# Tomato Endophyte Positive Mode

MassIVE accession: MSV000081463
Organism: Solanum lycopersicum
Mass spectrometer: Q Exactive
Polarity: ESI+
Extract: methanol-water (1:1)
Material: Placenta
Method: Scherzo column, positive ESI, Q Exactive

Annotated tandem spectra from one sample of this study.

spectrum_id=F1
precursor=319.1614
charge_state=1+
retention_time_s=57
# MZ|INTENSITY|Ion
70.0656|100|C4H8N+
72.0812|20|C4H10N+
84.0810|10|C5H10N+
97.0763|10|C5H9N2+
98.0602|3|
110.0604|3|
112.0872|28|C5H10N3+
114.1028|41|C5H12N3+
116.0709|13|C5H10NO2+
128.0710|4|
130.0977|6|C5H12N3O+ loss of C7H11NO5
150.0915|11|C9H12NO+ loss of C3H11N3O5
154.0866|11|C8H12NO2+ loss of C4H11N3O4
156.1022|3|
158.0930|7|C6H12N3O2+ loss of C6H11NO4
175.1194|25|C6H15N4O2+ loss of C6H8O4
180.1022|4|C10H14NO2+ loss of C2H9N3O4
198.1129|25|C10H16NO3+ loss of C2H7N3O3
204.0982|8|C7H14N3O4+ loss of C5H9NO2
209.1399|7|C10H17N4O+ loss of C2H6O5
216.1234|7|C10H18NO4+ loss of C2H5N3O2
239.1514|3|
256.1298|4|C11H18N3O4+ loss of CH5NO2
257.1612|37|C11H21N4O3+ loss of CH2O3
274.1404|3|
275.1718|4|C11H23N4O4+ loss of CO2
301.1505|18|C12H21N4O5+ loss of H2O
319.1617|85|C12H23N4O6+ precursor
END
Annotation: Ion C12H23N4O6+, likely [M+H]+ of C12H22N4O6; structure open. Class: Carboxylic acids and derivatives. Confidence 0.94.
Structure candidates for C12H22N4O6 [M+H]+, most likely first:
  N=C(N)NCCCC(NC(CCCC(=O)O)C(=O)O)C(=O)O 26%
  Imidazolone A, NC(CCCN=C1NC(=O)C(CC(O)C(O)CO)N1)C(=O)O 5%
  other 69%

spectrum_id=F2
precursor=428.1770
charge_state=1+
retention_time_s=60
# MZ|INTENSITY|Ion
81.0340|3|C5H5O+
85.0287|16|C4H5O2+
86.0602|10|
87.0443|11|C4H7O2+
96.0446|3|C5H6NO+
97.0286|15|C5H5O2+
98.0603|21|C5H8NO+
104.0708|6|C4H10NO2+
109.0286|4|C6H5O2+
116.0709|12|
127.0391|6|C6H7O3+
128.0707|4|C6H10NO2+
164.0711|6|
182.0816|21|C9H12NO3+
194.0814|5|
212.0925|6|C10H14NO4+
230.1028|35|C10H16NO5+ loss of C6H14O7
248.1132|100|C10H18NO6+ loss of C6H12O6
266.1237|3|C10H20NO7+ loss of C6H10O5
392.1555|7|
410.1667|46|C16H28NO11+ loss of H2O
428.1745|6|C16H30NO12+ precursor
END
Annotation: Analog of Gal.beta.1-4GlcNAc (CC(=O)NC1C(O)OC(CO)C(OC2OC(CO)C(O)C(O)C2O)C1O); mass difference +44.0262, +C2H4O. That gives C16H29NO12 ([M+H]+). The formula is firmer than the structure.

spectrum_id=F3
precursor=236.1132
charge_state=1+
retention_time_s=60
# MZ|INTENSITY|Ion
70.0654|5|C4H8N+ loss of C5H10O6
81.0337|7|C5H5O+ loss of C4H13NO5
86.0603|23|C4H8NO+ loss of C5H10O5
87.0443|36|C4H7O2+ loss of C5H11NO4
97.0287|25|C5H5O2+ loss of C4H13NO4
98.0603|23|C5H8NO+ loss of C4H10O5
104.0706|5|C4H10NO2+ loss of C5H8O4
104.1074|5|C5H14NO+ loss of C4H4O5
114.0553|6|C5H8NO2+ loss of C4H10O4
128.0708|7|C6H10NO2+ loss of C3H8O4
132.0659|5|C5H10NO3+ loss of C4H8O3
134.0603|18|C8H8NO+ loss of CH10O5
136.0760|5|C8H10NO+ loss of CH8O5
144.0812|5|
162.0548|8|
162.0911|6|
164.0711|11|C9H10NO2+ loss of H8O4
172.0764|7|
176.0709|5|
182.0817|24|C9H12NO3+ loss of 3 H2O
190.0860|11|
193.0977|5|
200.0715|5|
200.0922|26|C9H14NO4+ loss of 2 H2O
208.0974|18|
218.0822|16|
218.1025|100|C9H16NO5+ loss of H2O
236.1126|10|C9H18NO6+ precursor
END
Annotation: Ion C9H18NO6+, likely [M+H]+ of C9H17NO6; structure open. Confidence 0.93.
